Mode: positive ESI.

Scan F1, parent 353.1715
81.070	30	C6H9+
95.086	31	C7H11+
97.065	18	C6H9O+
99.080	18	C6H11O+
123.044	23	C7H7O2+
123.080	100	C8H11O+
126.091	55	C7H12NO+
168.102	43	C9H14NO2+ (C8H11NO4 lost)
169.049	23	C8H9O4+ (C9H16N2O2 lost)
273.112	28	C16H17O4+ (CH8N2O2 lost)
289.107	16	C16H17O5+ (CH8N2O lost)
291.122	37	C16H19O5+ (CH6N2O lost)
313.104	33
336.144	65	C17H22NO6+ (NH3 lost)
-> Ion C17H25N2O6+, likely [M+NH4]+ of C17H21NO6; structure open. Observed at 210 s.
Possible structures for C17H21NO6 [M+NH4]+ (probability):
19% CC1CCCC(NC=O)CC(=O)c2c(O)cc(O)cc2CC(=O)O1 (in silico)
81% other

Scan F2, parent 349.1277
95.085	7	C7H11+
123.080	19	C8H11O+
182.044	5
191.034	5	C10H7O4+ (C8H14O3 lost)
201.054	9	C12H9O3+ (C6H12O4 lost)
204.101	5
209.044	4	C10H9O5+ (C8H12O2 lost)
229.049	31	C13H9O4+ (C5H12O3 lost)
243.101	21	C15H15O3+ (C3H6O4 lost)
271.096	26	C16H15O4+ (C2H6O3 lost)
303.122	15	C17H19O5+ (CH2O2 lost)
330.170	4
331.117	100	C18H19O6+ (H2O lost)
332.119	11
-> Ion C18H21O7+, likely [M+H]+ of C18H20O7; structure open. Observed at 235 s.

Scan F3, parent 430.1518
81.070	42	C6H9+
95.085	45	C7H11+
99.080	25	C6H11O+
123.044	50	C7H7O2+
123.080	100	C8H11O+
167.034	25	C8H7O4+
169.049	73	C8H9O4+
170.117	25	C9H16NO2+
214.107	87	C10H16NO4+
245.084	93	C11H17O4S+ (C8H11NO4 lost)
291.122	40	C16H19O5+ (C3H9NO3S lost)
337.159	66
367.169	83
412.284	61
-> Ion formula C19H28NO8S+; adduct and structure open. Class: Macrolides and analogues. Observed at 237 s.

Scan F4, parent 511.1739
76.039	21	C2H6NO2+
81.070	17	C6H9+
95.085	36	C7H11+
118.032	34	C4H8NOS+
123.080	56	C8H11O+
146.027	69	C5H8NO2S+
167.034	20	C8H7O4+
169.049	17	C8H9O4+
193.049	30	C10H9O4+
195.029	27	C9H7O5+
221.060	16	C15H9O2+
273.112	19
291.122	100	C16H19O5+
323.094	21	C16H19O5S+ (C7H12N2O4 lost)
-> Ion C23H31N2O9S+, likely [M+H]+ of C23H30N2O9S; structure open. Observed at 228 s.
Possible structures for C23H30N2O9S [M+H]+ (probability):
22% CC(=O)NC(CSC1CCCC(C)OC(=O)Cc2cc(O)cc(O)c2C(=O)C1)C(=O)NCC(=O)O (in silico)
78% other

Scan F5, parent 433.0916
81.070	3	C6H9+
95.085	2	C7H11+
99.080	2
123.080	2
191.031	3	C8H8NaO4+
206.055	4
272.080	2
303.122	2	C17H19O5+ (C2H3NaO3S lost)
313.104	52	C16H18NaO5+ (C3H4O3S lost)
314.108	6
361.107	4	C17H22NaO5S+ (C2O3 lost)
389.102	3	C18H22NaO6S+ (CO2 lost)
415.082	7	C19H20NaO7S+ (H2O lost)
433.092	100	precursor
-> Ion C19H22NaO8S+, likely [M+Na]+ of C19H22O8S; structure open. Observed at 242 s.
Possible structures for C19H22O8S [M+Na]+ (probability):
16% CC1CCCC(SCC(=O)C(=O)O)CC(=O)c2c(O)cc(O)cc2CC(=O)O1 (in silico)
4% Cyclothiocurvularin A, CC1CCCC2SCC(O)(C(=O)O)C2C(=O)c2c(O)cc(O)cc2CC(=O)O1
80% other

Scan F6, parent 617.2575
81.070	37	C6H9+
95.085	9	C7H11+
99.080	100	C6H11O+
123.044	17	C7H7O2+
123.080	11	C8H11O+
141.091	11	C8H13O2+
159.101	10	C8H15O3+
167.034	16	C8H7O4+
169.049	27	C8H9O4+
193.049	20	C10H9O4+
195.029	26	C9H7O5+
290.138	14
291.118	12
309.132	13
-> Ion formula C32H41O12+; adduct and structure open. Observed at 204 s.
Possible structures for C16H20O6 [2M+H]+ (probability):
30% 11-Hydroxycurvularin, CC1CCCC(O)CC(=O)c2c(O)cc(O)cc2CC(=O)O1
5% CC1CCCC(O)CC(=O)Cc2cc(O)cc(O)c2C(=O)O1
65% other

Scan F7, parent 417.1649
55.055	13	C4H7+
81.045	8	C4H5N2+
81.070	16	C6H9+
95.085	8	C7H11+
97.101	10	C7H13+
99.080	9	C6H11O+
109.040	6	C5H5N2O+
127.050	44	C5H7N2O2+
167.034	71	C8H7O4+
195.029	82	C9H7O5+
196.032	5
216.123	6	C10H18NO4+
291.122	5	C16H19O5+ (C5H6N2O2 lost)
417.165	100	precursor
-> Ion C21H25N2O7+, likely [M+H]+ of C21H24N2O7; structure open. Observed at 207 s.

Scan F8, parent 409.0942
81.070	7	C6H9+
167.034	7	C8H7O4+
195.029	6	C9H7O5+
233.044	6	C12H9O5+ (C7H12O3S lost)
261.039	27	C13H9O6+ (C6H12O2S lost)
265.016	7	C12H9O5S+ (C7H12O3 lost)
273.041	7	C11H13O6S+ (C8H8O2 lost)
313.105	7
329.105	15
341.101	14	C19H17O6+ (H4O2S lost)
347.115	6
359.111	6	C19H19O7+ (H2OS lost)
391.084	24	C19H19O7S+ (H2O lost)
409.093	100	precursor
-> Ion formula C19H21O8S+; adduct and structure open. Another ion of the same compound would help confirm this. Observed at 206 s.

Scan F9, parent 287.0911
113.060	10	C6H9O2+ (C10H6O3 lost)
119.049	7	C8H7O+ (C8H8O4 lost)
163.039	7	C9H7O3+ (C7H8O2 lost)
171.080	9	C12H11O+ (C4H4O4 lost)
203.034	7	C11H7O4+ (C5H8O lost)
213.091	16	C14H13O2+ (C2H2O3 lost)
223.075	9	C15H11O2+ (CH2O2 + H2O lost)
226.062	9
231.029	7	C12H7O5+ (C4H8 lost)
241.085	100	C15H13O3+ (CH2O2 lost)
242.089	7
259.096	8	C15H15O4+ (CO lost)
269.080	69	C16H13O4+ (H2O lost)
287.092	42	precursor
-> Ion formula probably C16H15O5+. Observed at 221 s.

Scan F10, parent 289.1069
91.054	7	C7H7+ (C9H10O5 lost)
93.070	36	C7H9+ (C9H8O5 lost)
97.065	3
103.054	4
121.065	100	C8H9O+ (C8H8O4 lost)
122.068	5
167.034	11	C8H7O4+ (C8H10O lost)
193.049	3
205.049	4	C11H9O4+ (C5H8O lost)
243.101	5	C15H15O3+ (CH2O2 lost)
245.080	3
271.096	5	C16H15O4+ (H2O lost)
289.107	9	precursor
-> Ion formula C16H17O5+; adduct and structure open. Observed at 232 s.

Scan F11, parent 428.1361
81.070	16	C6H9+
93.070	12	C7H9+
95.085	20	C7H11+
109.065	12	C7H9O+
123.044	76	C7H7O2+
123.080	24	C8H11O+
151.075	12	C9H11O2+
169.049	100	C8H9O4+
199.079	16	C10H15O2S+
216.130	12
243.068	53	C11H15O4S+ (C8H11NO4 lost)
261.079	29	C11H17O5S+ (C8H9NO3 lost)
273.111	13	C16H17O4+ (C3H9NO4S lost)
367.169	29
-> Ion C19H26NO8S+, likely [M+NH4]+ of C19H22O8S; structure open. Observed at 245 s.
Possible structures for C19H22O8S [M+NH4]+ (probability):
9% Cyclothiocurvularin A, CC1CCCC2SCC(O)(C(=O)O)C2C(=O)c2c(O)cc(O)cc2CC(=O)O1
4% CC1CCCC(SCC(=O)C(=O)O)CC(=O)c2c(O)cc(O)cc2CC(=O)O1 (in silico)
87% other

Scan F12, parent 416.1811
81.070	8	C6H9+
93.070	7	C7H9+
95.085	9	C7H11+
107.085	6	C8H11+
119.085	7	C9H11+
123.080	11	C8H11O+
133.101	6	C10H13+
159.117	10	C12H15+
247.167	16	C14H21N3O+•
263.162	7	C14H21N3O2+•
352.165	8	C20H22N3O3+ (CH2O2 + H2O lost)
380.160	16	C21H22N3O4+ (2 H2O lost)
398.170	20	C21H24N3O5+ (H2O lost)
416.181	100	precursor
-> Ion formula probably C21H26N3O6+. Observed at 230 s.

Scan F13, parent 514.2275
81.070	12	C6H9+
97.101	15	C7H13+
107.085	15	C8H11+
123.044	20	C7H7O2+
125.096	64	C8H13O+
151.039	9	C8H7O3+
169.049	34	C8H9O4+
181.049	9	C9H9O4+
187.060	8	C8H11O5+
205.049	8	C11H9O4+
275.128	23	C16H19O4+
293.138	100	C16H21O5+
294.141	9
370.089	9
-> Ion C24H36NO11+, likely [M+NH4]+ of C24H32O11; structure open. Observed at 241 s.

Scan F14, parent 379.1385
81.070	40	C6H9+
107.085	49	C8H11+
123.044	28	C7H7O2+
125.096	100	C8H13O+
151.075	21	C9H11O2+
191.034	47	C10H7O4+ (C9H16O4 lost)
209.044	30	C10H9O5+ (C9H14O3 lost)
243.101	32	C15H15O3+ (C4H8O5 lost)
271.096	53	C16H15O4+ (C3H8O4 lost)
287.127	26	C17H19O4+ (C2H4O4 lost)
315.122	91	C18H19O5+ (CH2O2 + H2O lost)
333.133	61	C18H21O6+ (CH2O2 lost)
343.190	22
361.127	69	C19H21O7+ (H2O lost)
-> Ion formula C19H23O8+; adduct and structure open. Observed at 224 s.

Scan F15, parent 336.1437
81.070	27	C6H9+
95.085	30	C7H11+
98.096	6	C6H12N+
123.044	19	C7H7O2+
123.080	100	C8H11O+
126.091	72	C7H12NO+
168.102	30	C9H14NO2+ (C8H8O4 lost)
169.049	18	C8H9O4+ (C9H13NO2 lost)
193.049	13	C10H9O4+ (C7H13NO2 lost)
195.029	5	C9H7O5+ (C8H15NO lost)
205.049	5	C11H9O4+ (C6H13NO2 lost)
273.112	16	C16H17O4+ (CH5NO2 lost)
291.122	11	C16H19O5+ (CH3NO lost)
336.144	13	precursor
-> Ion formula C17H22NO6+; adduct and structure open. Observed at 208 s.

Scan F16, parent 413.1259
81.070	37	C6H9+
95.085	46	C7H11+
99.080	20	C6H11O+
105.000	10	C3H5O2S+
123.044	71	C7H7O2+
123.080	100	C8H11O+
167.034	24	C8H7O4+
169.049	54	C8H9O4+
193.049	10	C10H9O4+
195.029	15	C9H7O5+
203.073	15	C9H15O3S+
214.107	13
245.084	73	C11H17O4S+ (C8H8O4 lost)
291.122	11	C16H19O5+ (C3H6O3S lost)
-> Ion C19H25O8S+, likely [M+H]+ of C19H24O8S; structure open. Observed at 236 s.
Possible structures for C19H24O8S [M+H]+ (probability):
24% Sumalarin C, CC1CCCC(SCC(O)C(=O)O)CC(=O)c2c(O)cc(O)cc2CC(=O)O1
76% other

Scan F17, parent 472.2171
81.070	16	C6H9+
97.101	24	C7H13+
107.085	21	C8H11+
123.044	26	C7H7O2+
125.096	89	C8H13O+
143.106	11	C8H15O2+
151.039	12	C8H7O3+
169.049	44	C8H9O4+
181.049	14	C9H9O4+
195.029	9	C9H7O5+
205.049	10	C11H9O4+
275.128	30	C16H19O4+ (C6H15NO6 lost)
293.138	100	C16H21O5+ (C6H13NO5 lost)
294.141	10
-> Ion C22H34NO10+, likely [M+NH4]+ of C22H30O10; structure open. Observed at 220 s.

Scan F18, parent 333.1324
287.127	37	C17H19O4+ (CH2O2 lost)
288.131	3
315.122	100	C18H19O5+ (H2O lost)
316.125	10
333.131	26	precursor
-> Ion formula C18H21O6+; adduct and structure open. Possibly an in-source product of F14. Observed at 221 s.

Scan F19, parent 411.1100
85.010	5	C4H5S+
113.042	6	C6H9S+
123.044	100	C7H7O2+
124.047	4
129.000	6	C5H5O2S+
167.034	4
169.049	64	C8H9O4+
170.053	3
197.063	3
199.078	17	C10H15O2S+
207.047	3
225.058	4
243.068	48	C11H15O4S+ (C8H8O4 lost)
244.071	4
-> Ion C19H23O8S+, likely [M+H]+ of C19H22O8S; structure open. Observed at 242 s.
Possible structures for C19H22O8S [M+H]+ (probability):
31% Cyclothiocurvularin A, CC1CCCC2SCC(O)(C(=O)O)C2C(=O)c2c(O)cc(O)cc2CC(=O)O1
69% other

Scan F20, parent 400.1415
81.070	28	C6H9+
95.085	34	C7H11+
123.044	17	C7H7O2+
123.080	100	C8H11O+
167.034	22	C8H7O4+
169.049	24	C8H9O4+
181.049	14	C9H9O4+
193.049	31	C10H9O4+
195.029	23	C9H7O5+
215.073	19	C10H15O3S+ (C8H11NO4 lost)
273.112	40	C16H17O4+ (C2H9NO3S lost)
291.122	50	C16H19O5+ (C2H7NO2S lost)
365.104	27	C18H21O6S+ (H2O + NH3 lost)
383.114	30
-> Ion C18H26NO7S+, likely [M+NH4]+ of C18H22O7S; structure open. Observed at 244 s.
Possible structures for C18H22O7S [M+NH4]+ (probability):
16% CC1CCCC(SCC(=O)O)CC(=O)c2c(O)cc(O)cc2CC(=O)O1 (in silico)
84% other

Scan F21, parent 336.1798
81.070	6	C6H9+
99.080	8	C6H11O+
161.096	7	C11H13O+ (C7H13NO4 lost)
169.049	7	C8H9O4+ (C10H17NO lost)
229.959	6
245.117	29	C15H17O3+ (C3H9NO2 lost)
273.112	100	C16H17O4+ (C2H9NO lost)
274.115	9
291.122	43	C16H19O5+ (C2H7N lost)
301.143	6	C18H21O4+ (H2O + NH3 lost)
317.137	32
318.140	13
319.151	5
336.182	9	precursor
-> Ion C18H26NO5+, likely [M+NH4]+ of C18H22O5; structure open. Observed at 241 s.

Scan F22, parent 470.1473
81.070	47	C6H9+
95.085	71	C7H11+
99.080	17	C6H11O+
123.044	23	C7H7O2+
123.080	95	C8H11O+
130.050	26	C5H8NO3+
141.091	18	C8H13O2+
162.022	25	C5H8NO3S+
167.034	61	C8H7O4+
169.049	32	C8H9O4+
193.049	46	C10H9O4+
195.029	64	C9H7O5+
273.112	30	C16H17O4+ (C5H11NO5S lost)
291.122	100	C16H19O5+ (C5H9NO4S lost)
-> Ion C21H28NO9S+, likely [M+H]+ of C21H27NO9S; structure open. Observed at 200 s.
Possible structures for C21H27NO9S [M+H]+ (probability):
21% CC(=O)NC(CS(=O)C1CCCC(C)OC(=O)Cc2cc(O)cc(O)c2C(=O)C1)C(=O)O (in silico)
79% other

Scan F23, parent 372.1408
129.054	2	C6H9O3+
147.065	2	C6H11O4+
191.032	3	C8H8NaO4+ (C10H15NO2 lost)
269.114	3	C15H18NaO3+ (C3H5NO3 lost)
313.104	45	C16H18NaO5+ (C2H5NO lost)
314.107	4
328.152	4	C17H23NNaO4+ (CO2 lost)
331.115	16	C16H20NaO6+ (C2H3N lost)
332.118	2
372.141	100	precursor
-> Ion C18H23NNaO6+, likely [M+Na]+ of C18H23NO6; structure open. Observed at 209 s.

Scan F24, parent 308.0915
81.070	8
85.065	6
99.080	13
159.065	5
219.065	6	C12H11O4+ (C6H3N lost)
221.060	7	C15H9O2+ (C3H5NO2 lost)
238.086	8	C15H12NO2+ (C3H2O2 lost)
248.070	11	C16H10NO2+ (C2H4O2 lost)
249.054	66	C16H9O3+ (C2H5NO lost)
250.058	6
263.091	7
266.081	100	C16H12NO3+ (C2H2O lost)
267.085	9
308.091	28	precursor
-> Ion C18H14NO4+, likely [M+H]+ of C18H13NO4; structure open. Observed at 227 s.

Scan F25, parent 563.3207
81.070	20	C6H9+
85.028	16	C4H5O2+
93.070	18	C7H9+
95.085	41	C7H11+
107.085	25	C8H11+
109.101	21	C8H13+
119.085	16	C9H11+
121.101	20	C9H13+
133.101	20	C10H13+
135.117	16	C10H15+
159.117	19	C12H15+
365.247	39	C25H33O2+ (C6H14O7 lost)
383.257	60	C25H35O3+ (C6H12O6 lost)
401.268	100	C25H37O4+ (C6H10O5 lost)
-> Ion C31H47O9+, likely [M+H]+ of C31H46O9; structure open. Observed at 223 s.

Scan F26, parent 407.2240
163.072	44	C6H7N6+
177.088	100	C7H9N6+
178.092	4
207.099	99	C8H11N6O+
208.102	5
239.125	12
253.140	12
269.135	24
283.151	27
287.146	3	C10H19N6O4+ (C5H12O3 lost)
301.161	7	C11H21N6O4+ (C4H10O3 lost)
-> Level 3: related to the [M+H]+ ion of a known compound, COCN(CO)c1nc(N(COC)COC)nc(N(COC)COC)n1, with +CH2O (+30.0106 Da). So [M+H]+ of C15H30N6O7. Treat the relationship as a lead only. Observed at 239 s.

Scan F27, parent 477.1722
191.031	3	C8H8NaO4+
315.120	78	C16H20NaO5+ (C6H10O5 lost)
316.123	8
477.172	100	precursor
-> Ion C22H30NaO10+, likely [M+Na]+ of C22H30O10; structure open. Class: Organooxygen compounds. Observed at 218 s.

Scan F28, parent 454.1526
81.070	33	C6H9+
95.085	60	C7H11+
122.027	30	C3H8NO2S+
123.080	89	C8H11O+
164.037	23	C5H10NO3S+
167.034	27	C8H7O4+
169.049	25	C8H9O4+
193.049	55	C10H9O4+
195.029	32	C9H7O5+
273.112	40	C16H17O4+ (C5H11NO4S lost)
287.069	28	C19H11O3+ (C2H17NO5S lost)
288.073	28	C8H18NO8S+ (C13H10 lost)
291.122	100	C16H19O5+ (C5H9NO3S lost)
436.056	33
-> Ion C21H28NO8S+, likely [M+H]+ of C21H27NO8S; structure open. Class: Carboxylic acids and derivatives. Observed at 231 s.
Possible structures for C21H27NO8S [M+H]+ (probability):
20% CC(=O)NC(CSC1CCCC(C)OC(=O)Cc2cc(O)cc(O)c2C(=O)C1)C(=O)O (in silico)
80% other

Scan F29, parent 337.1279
81.070	21	C6H9+
95.085	28	C7H11+
123.044	95	C7H7O2+
123.080	52	C8H11O+
151.075	100	C9H11O2+ (C8H10O5 lost)
169.049	59	C8H9O4+ (C9H12O3 lost)
169.086	90	C9H13O3+ (C8H8O4 lost)
177.054	21	C10H9O3+ (C7H12O4 lost)
205.049	12	C11H9O4+ (C6H12O3 lost)
255.101	14	C16H15O3+ (CH6O4 lost)
273.112	30	C16H17O4+ (CH2O2 + H2O lost)
291.122	17	C16H19O5+ (CH2O2 lost)
301.106	15	C17H17O5+ (2 H2O lost)
319.117	24	C17H19O6+ (H2O lost)
-> Ion C17H21O7+, likely [M+H]+ of C17H20O7; structure open. Observed at 227 s.

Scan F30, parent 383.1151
81.070	38	C6H9+
95.085	51	C7H11+
123.044	30	C7H7O2+
123.080	100	C8H11O+
127.057	16
167.034	38	C8H7O4+
169.049	23	C8H9O4+
181.049	15	C9H9O4+
193.049	26	C10H9O4+ (C8H14O3S lost)
195.028	22	C9H7O5+ (C9H16O2S lost)
215.073	15	C10H15O3S+ (C8H8O4 lost)
273.112	23	C16H17O4+ (C2H6O3S lost)
291.122	17	C16H19O5+ (C2H4O2S lost)
383.115	21	precursor
-> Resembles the [M+H]+ spectrum of Sumalarin C (CC1CCCC(SCC(O)C(=O)O)CC(=O)c2c(O)cc(O)cc2CC(=O)O1, m/z 413.1265); the precursor differs by -CH2O. Likely C18H22O7S, observed as [M+H]+. The link is tentative. Observed at 245 s.

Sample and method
Sample origin: Alternaria
MS platform: Q Exactive
Preparation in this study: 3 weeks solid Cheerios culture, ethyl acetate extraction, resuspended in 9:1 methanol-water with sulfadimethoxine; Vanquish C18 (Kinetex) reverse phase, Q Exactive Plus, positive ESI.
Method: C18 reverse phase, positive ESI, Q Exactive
Extract: ethyl acetate
Material: fungal culture extract
Time: 3 weeks
Project: Chemical and Genetic Fungal Diversity
MassIVE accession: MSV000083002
